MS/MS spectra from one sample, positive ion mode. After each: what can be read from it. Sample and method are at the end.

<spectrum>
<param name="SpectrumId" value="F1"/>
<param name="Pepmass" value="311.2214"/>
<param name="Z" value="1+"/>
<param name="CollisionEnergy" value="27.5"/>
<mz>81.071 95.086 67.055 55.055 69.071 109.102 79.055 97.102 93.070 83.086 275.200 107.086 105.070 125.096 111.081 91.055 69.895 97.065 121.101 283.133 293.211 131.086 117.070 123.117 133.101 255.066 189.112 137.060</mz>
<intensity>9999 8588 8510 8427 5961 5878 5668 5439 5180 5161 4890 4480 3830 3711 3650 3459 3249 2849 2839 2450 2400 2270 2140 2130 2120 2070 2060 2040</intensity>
<ion>"C6H9+" "C7H11+" "C5H7+" "C4H7+" "C5H9+" "C8H13+" "C6H7+" "C7H13+" "C7H9+" "C6H11+" "C18H27O2+" "C8H11+" "C8H9+" "C8H13O+" "C7H11O+" "C7H7+" "" "C6H9O+" "C9H13+" "" "C18H29O3+" "C10H11+" "C9H9+" "C9H15+" "C10H13+" "" "C9H17O4+" "C8H9O2+"</ion>
</spectrum>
Composition C18H31O4+; not identified further. Class: Fatty Acyls.

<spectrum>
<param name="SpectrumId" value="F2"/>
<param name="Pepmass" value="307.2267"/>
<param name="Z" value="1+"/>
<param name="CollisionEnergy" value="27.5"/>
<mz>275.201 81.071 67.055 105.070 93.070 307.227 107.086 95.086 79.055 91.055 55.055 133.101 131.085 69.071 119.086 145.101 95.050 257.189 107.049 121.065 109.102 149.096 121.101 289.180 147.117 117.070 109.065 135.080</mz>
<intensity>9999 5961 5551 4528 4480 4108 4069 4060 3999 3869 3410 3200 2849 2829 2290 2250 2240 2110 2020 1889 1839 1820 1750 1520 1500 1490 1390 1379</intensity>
<ion>"C18H27O2+" "C6H9+" "C5H7+" "C8H9+" "C7H9+" "C19H31O3+ precursor" "C8H11+" "C7H11+" "C6H7+" "C7H7+" "C4H7+" "C10H13+" "C10H11+" "C5H9+" "C9H11+" "C11H13+" "C6H7O+" "C18H25O+" "C7H7O+" "C8H9O+" "C8H13+" "C10H13O+" "C9H13+" "" "C11H15+" "C9H9+" "C7H9O+" "C9H11O+"</ion>
</spectrum>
Composition C19H31O3+; not identified further.

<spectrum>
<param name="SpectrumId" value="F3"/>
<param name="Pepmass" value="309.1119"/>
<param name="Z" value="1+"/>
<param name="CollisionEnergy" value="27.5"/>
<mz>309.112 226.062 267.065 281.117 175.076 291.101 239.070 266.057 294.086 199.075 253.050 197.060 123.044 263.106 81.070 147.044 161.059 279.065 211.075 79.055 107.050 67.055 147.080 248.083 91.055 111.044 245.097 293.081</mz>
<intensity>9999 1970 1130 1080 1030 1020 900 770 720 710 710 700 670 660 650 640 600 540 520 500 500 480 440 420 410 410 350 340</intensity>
<ion>"C19H17O4+ precursor" "C14H10O3+•" "C16H11O4+" "C18H17O3+" "C11H11O2+" "" "C15H11O3+" "C16H10O4+•" "" "C13H11O2+" "C15H9O4+" "C13H9O2+" "C7H7O2+" "C18H15O2+" "C6H9+" "C9H7O2+" "C10H9O2+" "C17H11O4+" "C14H11O2+" "C6H7+" "C7H7O+" "C5H7+" "C10H11O+" "C17H12O2+•" "C7H7+" "C6H7O2+" "C18H13O+" "C18H13O4+"</ion>
</spectrum>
Composition C19H17O4+; not identified further.

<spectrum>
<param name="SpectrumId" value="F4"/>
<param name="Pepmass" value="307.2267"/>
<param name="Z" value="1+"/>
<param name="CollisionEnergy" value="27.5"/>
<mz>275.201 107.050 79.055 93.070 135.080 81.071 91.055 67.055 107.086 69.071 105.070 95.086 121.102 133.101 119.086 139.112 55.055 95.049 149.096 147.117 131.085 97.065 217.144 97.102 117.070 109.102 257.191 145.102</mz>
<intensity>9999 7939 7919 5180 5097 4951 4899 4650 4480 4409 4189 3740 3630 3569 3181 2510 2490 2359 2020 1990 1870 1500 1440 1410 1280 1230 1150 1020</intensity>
<ion>"C18H27O2+" "C7H7O+" "C6H7+" "C7H9+" "C9H11O+" "C6H9+" "C7H7+" "C5H7+" "C8H11+" "C5H9+" "C8H9+" "C7H11+" "C9H13+" "C10H13+" "C9H11+" "C9H15O+" "C4H7+" "C6H7O+" "C10H13O+" "C11H15+" "C10H11+" "C6H9O+" "" "C7H13+" "C9H9+" "C8H13+" "C18H25O+" "C11H13+"</ion>
</spectrum>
Composition C19H31O3+; not identified further.
Chance of each structure for C19H30O3 [M+H]+: CCC=CCC1C(=O)C=CC1CCCCCCCC(=O)OC, p=10%; other, p=90%

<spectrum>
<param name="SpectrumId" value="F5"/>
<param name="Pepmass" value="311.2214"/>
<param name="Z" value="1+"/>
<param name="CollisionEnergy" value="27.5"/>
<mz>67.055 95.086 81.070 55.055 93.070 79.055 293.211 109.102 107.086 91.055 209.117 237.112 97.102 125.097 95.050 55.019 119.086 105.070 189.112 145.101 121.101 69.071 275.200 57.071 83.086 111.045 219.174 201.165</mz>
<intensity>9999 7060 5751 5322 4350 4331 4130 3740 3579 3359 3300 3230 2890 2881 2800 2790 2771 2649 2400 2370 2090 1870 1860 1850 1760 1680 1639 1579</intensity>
<ion>"C5H7+" "C7H11+" "C6H9+" "C4H7+" "C7H9+" "C6H7+" "C18H29O3+" "C8H13+" "C8H11+" "C7H7+" "C12H17O3+" "" "C7H13+" "C8H13O+" "C6H7O+" "C3H3O+" "C9H11+" "C8H9+" "C9H17O4+" "C11H13+" "C9H13+" "C5H9+" "" "C4H9+" "C6H11+" "C6H7O2+" "" "C15H21+"</ion>
</spectrum>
Composition C18H31O4+; not identified further.

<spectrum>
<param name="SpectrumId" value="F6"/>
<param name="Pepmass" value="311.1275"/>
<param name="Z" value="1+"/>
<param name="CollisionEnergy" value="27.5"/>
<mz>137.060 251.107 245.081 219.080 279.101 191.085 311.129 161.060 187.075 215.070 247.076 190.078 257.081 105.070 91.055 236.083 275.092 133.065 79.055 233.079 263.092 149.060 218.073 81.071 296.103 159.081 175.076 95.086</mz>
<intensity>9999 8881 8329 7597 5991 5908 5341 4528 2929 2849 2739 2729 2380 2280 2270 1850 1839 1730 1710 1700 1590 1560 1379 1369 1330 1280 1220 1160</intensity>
<ion>"C8H9O2+" "C17H15O2+" "C14H13O4+" "C16H11O+" "C18H15O3+" "C15H11+" "C19H19O4+ precursor" "C10H9O2+" "C12H11O2+" "C13H11O3+" "C17H11O2+" "C15H10+•" "C15H13O4+" "C8H9+" "C7H7+" "C16H12O2+•" "" "C9H9O+" "C6H7+" "" "" "C9H9O2+" "C16H10O+•" "C6H9+" "" "C11H11O+" "C11H11O2+" "C7H11+"</ion>
</spectrum>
The ion is best explained as C19H19O4+.

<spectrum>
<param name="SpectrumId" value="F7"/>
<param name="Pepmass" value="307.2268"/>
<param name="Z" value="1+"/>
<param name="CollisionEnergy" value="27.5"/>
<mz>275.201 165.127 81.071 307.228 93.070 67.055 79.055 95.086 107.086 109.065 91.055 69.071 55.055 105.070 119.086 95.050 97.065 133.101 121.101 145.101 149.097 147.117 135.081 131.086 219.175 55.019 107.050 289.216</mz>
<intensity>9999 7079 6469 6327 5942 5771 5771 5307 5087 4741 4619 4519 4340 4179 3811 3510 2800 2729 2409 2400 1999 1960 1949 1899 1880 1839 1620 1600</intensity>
<ion>"C18H27O2+" "C11H17O+" "C6H9+" "C19H31O3+ precursor" "C7H9+" "C5H7+" "C6H7+" "C7H11+" "C8H11+" "C7H9O+" "C7H7+" "C5H9+" "C4H7+" "C8H9+" "C9H11+" "C6H7O+" "C6H9O+" "C10H13+" "C9H13+" "C11H13+" "C10H13O+" "C11H15+" "C9H11O+" "C10H11+" "C15H23O+" "C3H3O+" "C7H7O+" "C19H29O2+"</ion>
</spectrum>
Composition C19H31O3+; not identified further.

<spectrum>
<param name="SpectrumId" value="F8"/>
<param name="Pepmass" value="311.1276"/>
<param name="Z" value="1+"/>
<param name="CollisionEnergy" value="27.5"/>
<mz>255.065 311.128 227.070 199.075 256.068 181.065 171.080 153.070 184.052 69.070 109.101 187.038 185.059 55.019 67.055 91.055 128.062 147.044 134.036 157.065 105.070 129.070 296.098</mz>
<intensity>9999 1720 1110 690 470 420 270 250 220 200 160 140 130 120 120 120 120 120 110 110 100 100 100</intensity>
<ion>"C15H11O4+" "C19H19O4+ precursor" "C14H11O3+" "C13H11O2+" "" "C13H9O+" "" "" "" "" "" "" "" "" "" "" "" "" "" "" "" "" ""</ion>
</spectrum>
Composition C19H19O4+; not identified further.

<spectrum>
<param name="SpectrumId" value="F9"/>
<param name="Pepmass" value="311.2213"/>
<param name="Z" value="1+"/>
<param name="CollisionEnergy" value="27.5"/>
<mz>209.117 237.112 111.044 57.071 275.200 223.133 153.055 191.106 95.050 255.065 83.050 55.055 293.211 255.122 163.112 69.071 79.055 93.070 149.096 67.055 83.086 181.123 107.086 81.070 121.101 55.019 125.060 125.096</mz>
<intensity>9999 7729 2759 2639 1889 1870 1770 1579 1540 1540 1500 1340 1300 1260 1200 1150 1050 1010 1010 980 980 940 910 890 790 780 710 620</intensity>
<ion>"C12H17O3+" "" "C6H7O2+" "C4H9+" "C18H27O2+" "C13H19O3+" "C8H9O3+" "" "C6H7O+" "" "C5H7O+" "C4H7+" "C18H29O3+" "" "C11H15O+" "C5H9+" "C6H7+" "C7H9+" "C10H13O+" "C5H7+" "C6H11+" "C11H17O2+" "C8H11+" "C6H9+" "C9H13+" "C3H3O+" "C7H9O2+" "C8H13O+"</ion>
</spectrum>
Composition C18H31O4+; not identified further.

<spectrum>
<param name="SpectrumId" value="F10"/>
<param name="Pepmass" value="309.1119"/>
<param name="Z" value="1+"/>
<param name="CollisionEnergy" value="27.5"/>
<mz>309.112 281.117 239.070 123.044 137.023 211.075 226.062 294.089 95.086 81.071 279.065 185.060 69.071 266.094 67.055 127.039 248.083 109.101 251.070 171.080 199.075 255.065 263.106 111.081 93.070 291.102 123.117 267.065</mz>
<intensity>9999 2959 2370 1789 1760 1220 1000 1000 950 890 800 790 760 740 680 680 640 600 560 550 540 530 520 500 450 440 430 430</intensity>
<ion>"C19H17O4+ precursor" "C18H17O3+" "C15H11O3+" "C7H7O2+" "C7H5O3+" "C14H11O2+" "C14H10O3+•" "C18H14O4+•" "C7H11+" "C6H9+" "C17H11O4+" "C12H9O2+" "C5H9+" "C17H14O3+•" "C5H7+" "C6H7O3+" "C17H12O2+•" "" "C16H11O3+" "C12H11O+" "C13H11O2+" "C15H11O4+" "C18H15O2+" "C7H11O+" "C7H9+" "C19H15O3+" "" "C16H11O4+"</ion>
</spectrum>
Composition C19H17O4+; not identified further.

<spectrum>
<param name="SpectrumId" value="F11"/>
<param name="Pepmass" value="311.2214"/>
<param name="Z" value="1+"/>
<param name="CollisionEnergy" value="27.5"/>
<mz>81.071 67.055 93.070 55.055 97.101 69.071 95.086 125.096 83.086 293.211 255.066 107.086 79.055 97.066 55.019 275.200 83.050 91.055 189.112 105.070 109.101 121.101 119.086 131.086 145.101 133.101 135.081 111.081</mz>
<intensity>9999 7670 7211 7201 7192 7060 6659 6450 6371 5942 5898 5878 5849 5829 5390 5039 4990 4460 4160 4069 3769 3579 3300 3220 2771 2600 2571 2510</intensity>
<ion>"C6H9+" "C5H7+" "C7H9+" "C4H7+" "C7H13+" "C5H9+" "C7H11+" "C8H13O+" "C6H11+" "C18H29O3+" "" "C8H11+" "C6H7+" "C6H9O+" "C3H3O+" "" "C5H7O+" "C7H7+" "C9H17O4+" "C8H9+" "C8H13+" "C9H13+" "C9H11+" "C10H11+" "C11H13+" "C10H13+" "C9H11O+" "C7H11O+"</ion>
</spectrum>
Composition C18H31O4+; not identified further.

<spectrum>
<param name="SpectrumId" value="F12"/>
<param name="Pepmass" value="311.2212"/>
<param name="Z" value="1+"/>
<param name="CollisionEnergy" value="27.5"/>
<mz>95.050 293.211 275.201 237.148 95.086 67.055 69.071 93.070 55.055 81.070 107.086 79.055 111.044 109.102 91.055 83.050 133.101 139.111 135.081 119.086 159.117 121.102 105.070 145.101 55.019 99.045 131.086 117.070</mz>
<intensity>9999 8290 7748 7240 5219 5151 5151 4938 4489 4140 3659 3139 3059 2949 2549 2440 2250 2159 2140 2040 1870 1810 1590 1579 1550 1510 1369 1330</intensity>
<ion>"C6H7O+" "C18H29O3+" "C18H27O2+" "" "C7H11+" "C5H7+" "C5H9+" "C7H9+" "C4H7+" "C6H9+" "C8H11+" "C6H7+" "C6H7O2+" "C8H13+" "C7H7+" "C5H7O+" "C10H13+" "C9H15O+" "C9H11O+" "C9H11+" "C12H15+" "C9H13+" "C8H9+" "C11H13+" "C3H3O+" "C5H7O2+" "C10H11+" "C9H9+"</ion>
</spectrum>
Composition C18H31O4+; not identified further.

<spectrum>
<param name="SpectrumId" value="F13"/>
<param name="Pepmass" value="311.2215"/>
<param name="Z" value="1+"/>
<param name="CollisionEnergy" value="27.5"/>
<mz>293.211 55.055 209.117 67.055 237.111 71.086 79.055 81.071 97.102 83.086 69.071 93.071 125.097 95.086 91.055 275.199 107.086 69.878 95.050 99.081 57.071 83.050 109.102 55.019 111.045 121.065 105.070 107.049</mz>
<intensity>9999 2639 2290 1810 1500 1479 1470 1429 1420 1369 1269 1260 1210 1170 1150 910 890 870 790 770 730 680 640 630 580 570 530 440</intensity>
<ion>"C18H29O3+" "C4H7+" "C12H17O3+" "C5H7+" "" "C5H11+" "C6H7+" "C6H9+" "C7H13+" "C6H11+" "C5H9+" "C7H9+" "C8H13O+" "C7H11+" "C7H7+" "" "C8H11+" "" "C6H7O+" "C6H11O+" "C4H9+" "C5H7O+" "C8H13+" "C3H3O+" "C6H7O2+" "C8H9O+" "C8H9+" "C7H7O+"</ion>
</spectrum>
Composition C18H31O4+; not identified further.

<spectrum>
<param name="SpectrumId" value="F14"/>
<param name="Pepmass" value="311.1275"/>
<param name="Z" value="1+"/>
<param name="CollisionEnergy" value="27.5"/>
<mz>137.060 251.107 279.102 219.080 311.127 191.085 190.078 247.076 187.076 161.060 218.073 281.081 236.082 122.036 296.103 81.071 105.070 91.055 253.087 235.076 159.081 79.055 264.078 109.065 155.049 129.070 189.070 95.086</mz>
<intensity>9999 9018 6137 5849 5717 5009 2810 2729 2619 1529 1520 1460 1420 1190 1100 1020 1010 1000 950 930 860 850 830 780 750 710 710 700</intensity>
<ion>"C8H9O2+" "C17H15O2+" "C18H15O3+" "C16H11O+" "C19H19O4+ precursor" "C15H11+" "C15H10+•" "C17H11O2+" "C12H11O2+" "C10H9O2+" "C16H10O+•" "C17H13O4+" "" "C7H6O2+•" "" "C6H9+" "C8H9+" "C7H7+" "C16H13O3+" "C16H11O2+" "C11H11O+" "C6H7+" "" "C7H9O+" "C11H7O+" "C10H9+" "C15H9+" "C7H11+"</ion>
</spectrum>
Composition C19H19O4+; not identified further.

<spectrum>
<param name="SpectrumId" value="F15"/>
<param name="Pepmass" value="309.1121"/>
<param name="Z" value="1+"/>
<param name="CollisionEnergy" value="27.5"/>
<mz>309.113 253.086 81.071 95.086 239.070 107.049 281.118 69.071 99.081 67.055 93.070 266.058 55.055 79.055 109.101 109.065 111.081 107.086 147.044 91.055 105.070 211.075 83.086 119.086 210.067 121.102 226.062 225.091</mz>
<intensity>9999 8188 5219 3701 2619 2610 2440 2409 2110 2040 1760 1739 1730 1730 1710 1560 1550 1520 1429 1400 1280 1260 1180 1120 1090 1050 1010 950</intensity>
<ion>"C19H17O4+ precursor" "C16H13O3+" "C6H9+" "C7H11+" "C15H11O3+" "C7H7O+" "C18H17O3+" "C5H9+" "" "C5H7+" "C7H9+" "C16H10O4+•" "C4H7+" "C6H7+" "" "C7H9O+" "C7H11O+" "C8H11+" "C9H7O2+" "C7H7+" "C8H9+" "C14H11O2+" "" "C9H11+" "C14H10O2+•" "" "C14H10O3+•" "C15H13O2+"</ion>
</spectrum>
Composition C19H17O4+; not identified further.
Chance of each structure: Moracin D, CC1(C)C=Cc2c(O)cc(-c3cc4ccc(O)cc4o3)cc2O1 as [M+H]+, p=16%; Unguinol, CC=C(C)c1cc(O)c(C)c2c1Oc1cc(O)cc(C)c1C(=O)O2 as [M+H-H2O]+, p=4%; other, p=80%

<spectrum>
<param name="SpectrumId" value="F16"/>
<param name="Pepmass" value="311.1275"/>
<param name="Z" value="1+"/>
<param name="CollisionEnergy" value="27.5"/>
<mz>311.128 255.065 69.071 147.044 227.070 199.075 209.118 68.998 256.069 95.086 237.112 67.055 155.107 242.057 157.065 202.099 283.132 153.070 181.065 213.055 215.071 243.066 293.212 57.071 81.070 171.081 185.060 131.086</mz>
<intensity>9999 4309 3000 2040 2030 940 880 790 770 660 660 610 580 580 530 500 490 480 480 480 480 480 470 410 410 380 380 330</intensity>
<ion>"C19H19O4+ precursor" "C15H11O4+" "C5H9+" "C9H7O2+" "C14H11O3+" "C13H11O2+" "" "C3HO2+" "" "C7H11+" "" "C5H7+" "" "C14H10O4+•" "C11H9O+" "C13H14O2+•" "" "C12H9+" "C13H9O+" "C13H9O3+" "C13H11O3+" "C14H11O4+" "" "C4H9+" "C6H9+" "C12H11O+" "C12H9O2+" "C10H11+"</ion>
</spectrum>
C19H19O4+; most likely C19H18O4 as [M+H]+. No structure assigned.
Chance of each structure for C19H18O4 [M+H]+: moracin N, CC(C)=CCc1cc2cc(-c3cc(O)cc(O)c3)oc2cc1O, p=19%; CC(C)C=Cc1c(O)cc(O)cc1-c1cc2ccc(O)cc2o1, p=7%; CC(C)C=Cc1cc(O)cc(O)c1-c1cc2ccc(O)cc2o1, p=5%; Moracin C, CC(C)=CCc1c(O)cc(-c2cc3ccc(O)cc3o2)cc1O, p=4%; CC(C)=CCc1cc(O)cc2oc(-c3cc(O)cc(O)c3)cc12, p=4%; other, p=61%

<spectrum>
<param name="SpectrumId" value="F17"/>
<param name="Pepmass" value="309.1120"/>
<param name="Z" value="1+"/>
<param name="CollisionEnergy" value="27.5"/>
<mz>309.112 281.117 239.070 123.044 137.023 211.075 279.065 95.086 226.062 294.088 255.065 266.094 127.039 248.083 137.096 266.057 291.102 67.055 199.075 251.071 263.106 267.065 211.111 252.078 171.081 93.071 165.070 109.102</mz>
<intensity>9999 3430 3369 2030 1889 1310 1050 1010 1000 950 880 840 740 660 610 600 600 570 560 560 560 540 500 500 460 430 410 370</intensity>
<ion>"C19H17O4+ precursor" "C18H17O3+" "C15H11O3+" "C7H7O2+" "C7H5O3+" "C14H11O2+" "C17H11O4+" "C7H11+" "C14H10O3+•" "C18H14O4+•" "C15H11O4+" "C17H14O3+•" "C6H7O3+" "C17H12O2+•" "" "C16H10O4+•" "C19H15O3+" "C5H7+" "C13H11O2+" "C16H11O3+" "C18H15O2+" "C16H11O4+" "" "C16H12O3+•" "C12H11O+" "C7H9+" "C13H9+" ""</ion>
</spectrum>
Composition C19H17O4+; not identified further.

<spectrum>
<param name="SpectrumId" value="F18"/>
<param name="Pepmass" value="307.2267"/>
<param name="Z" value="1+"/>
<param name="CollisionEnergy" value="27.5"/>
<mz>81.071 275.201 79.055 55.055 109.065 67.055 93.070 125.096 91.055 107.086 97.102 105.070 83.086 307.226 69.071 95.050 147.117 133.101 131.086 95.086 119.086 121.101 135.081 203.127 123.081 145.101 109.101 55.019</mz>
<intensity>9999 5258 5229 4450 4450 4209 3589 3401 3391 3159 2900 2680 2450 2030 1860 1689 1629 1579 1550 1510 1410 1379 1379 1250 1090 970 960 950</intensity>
<ion>"C6H9+" "C18H27O2+" "C6H7+" "C4H7+" "C7H9O+" "C5H7+" "C7H9+" "C8H13O+" "C7H7+" "C8H11+" "C7H13+" "C8H9+" "C6H11+" "C19H31O3+ precursor" "C5H9+" "C6H7O+" "C11H15+" "C10H13+" "C10H11+" "C7H11+" "C9H11+" "C9H13+" "C9H11O+" "" "C8H11O+" "C11H13+" "C8H13+" "C3H3O+"</ion>
</spectrum>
Composition C19H31O3+; not identified further.

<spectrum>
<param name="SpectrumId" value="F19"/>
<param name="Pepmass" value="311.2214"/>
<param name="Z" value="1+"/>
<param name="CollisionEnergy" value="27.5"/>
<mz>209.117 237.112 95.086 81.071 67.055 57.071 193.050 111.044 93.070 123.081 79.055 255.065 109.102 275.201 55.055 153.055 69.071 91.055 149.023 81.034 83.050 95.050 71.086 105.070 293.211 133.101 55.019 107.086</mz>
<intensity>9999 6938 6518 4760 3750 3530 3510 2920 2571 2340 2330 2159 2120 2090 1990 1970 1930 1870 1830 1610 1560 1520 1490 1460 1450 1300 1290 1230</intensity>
<ion>"C12H17O3+" "" "C7H11+" "C6H9+" "C5H7+" "C4H9+" "" "C6H7O2+" "C7H9+" "C8H11O+" "C6H7+" "" "C8H13+" "C18H27O2+" "C4H7+" "C8H9O3+" "C5H9+" "C7H7+" "" "C5H5O+" "C5H7O+" "C6H7O+" "C5H11+" "C8H9+" "C18H29O3+" "C10H13+" "C3H3O+" "C8H11+"</ion>
</spectrum>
Composition C18H31O4+; not identified further.

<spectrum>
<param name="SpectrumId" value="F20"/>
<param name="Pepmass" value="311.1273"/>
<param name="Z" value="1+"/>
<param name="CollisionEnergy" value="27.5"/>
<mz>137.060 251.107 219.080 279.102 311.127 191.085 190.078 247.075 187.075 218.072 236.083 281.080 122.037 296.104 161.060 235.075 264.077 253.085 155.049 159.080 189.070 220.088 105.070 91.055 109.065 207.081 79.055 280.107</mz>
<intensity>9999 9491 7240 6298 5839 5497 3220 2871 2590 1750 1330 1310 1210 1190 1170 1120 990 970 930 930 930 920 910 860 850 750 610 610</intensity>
<ion>"C8H9O2+" "C17H15O2+" "C16H11O+" "C18H15O3+" "C19H19O4+ precursor" "C15H11+" "C15H10+•" "C17H11O2+" "C12H11O2+" "C16H10O+•" "C16H12O2+•" "C17H13O4+" "C7H6O2+•" "C18H16O4+•" "C10H9O2+" "C16H11O2+" "" "C16H13O3+" "C11H7O+" "C11H11O+" "C15H9+" "" "C8H9+" "C7H7+" "C7H9O+" "C15H11O+" "C6H7+" ""</ion>
</spectrum>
Composition C19H19O4+; not identified further.

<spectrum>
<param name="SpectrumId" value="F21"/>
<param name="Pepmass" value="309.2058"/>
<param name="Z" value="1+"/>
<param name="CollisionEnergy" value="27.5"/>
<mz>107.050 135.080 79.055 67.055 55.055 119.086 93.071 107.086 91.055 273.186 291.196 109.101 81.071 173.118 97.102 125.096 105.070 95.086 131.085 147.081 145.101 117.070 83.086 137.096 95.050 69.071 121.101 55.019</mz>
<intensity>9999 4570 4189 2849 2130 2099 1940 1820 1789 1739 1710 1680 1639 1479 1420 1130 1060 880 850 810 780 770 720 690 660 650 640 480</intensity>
<ion>"C7H7O+" "C9H11O+" "C6H7+" "C5H7+" "C4H7+" "C9H11+" "C7H9+" "C8H11+" "C7H7+" "C18H25O2+" "C18H27O3+" "C8H13+" "C6H9+" "C9H17O3+" "C7H13+" "C8H13O+" "C8H9+" "C7H11+" "C10H11+" "C10H11O+" "C11H13+" "C9H9+" "C6H11+" "C9H13O+" "C6H7O+" "C5H9+" "C9H13+" "C3H3O+"</ion>
</spectrum>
Composition C18H29O4+; not identified further.

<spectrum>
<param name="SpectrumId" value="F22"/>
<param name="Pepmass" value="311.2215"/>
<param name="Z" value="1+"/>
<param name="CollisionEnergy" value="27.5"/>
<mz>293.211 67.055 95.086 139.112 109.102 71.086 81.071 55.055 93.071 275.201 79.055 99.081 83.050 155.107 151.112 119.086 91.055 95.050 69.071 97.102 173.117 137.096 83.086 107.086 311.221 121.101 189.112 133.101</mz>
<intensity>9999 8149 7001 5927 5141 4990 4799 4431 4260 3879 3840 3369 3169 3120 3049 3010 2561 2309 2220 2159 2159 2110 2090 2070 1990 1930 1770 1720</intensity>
<ion>"C18H29O3+" "C5H7+" "C7H11+" "C9H15O+" "C8H13+" "C5H11+" "C6H9+" "C4H7+" "C7H9+" "C18H27O2+" "C6H7+" "C6H11O+" "C5H7O+" "C9H15O2+" "C10H15O+" "C9H11+" "C7H7+" "C6H7O+" "C5H9+" "C7H13+" "C9H17O3+" "C9H13O+" "C6H11+" "C8H11+" "C18H31O4+ precursor" "C9H13+" "C9H17O4+" "C10H13+"</ion>
</spectrum>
Composition C18H31O4+; not identified further.

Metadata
Organism listed for the study: Morus alba
Acquired on: Q Exactive
Study: Reference metabolome of Morus alba, several tissues, redundant spectra removed
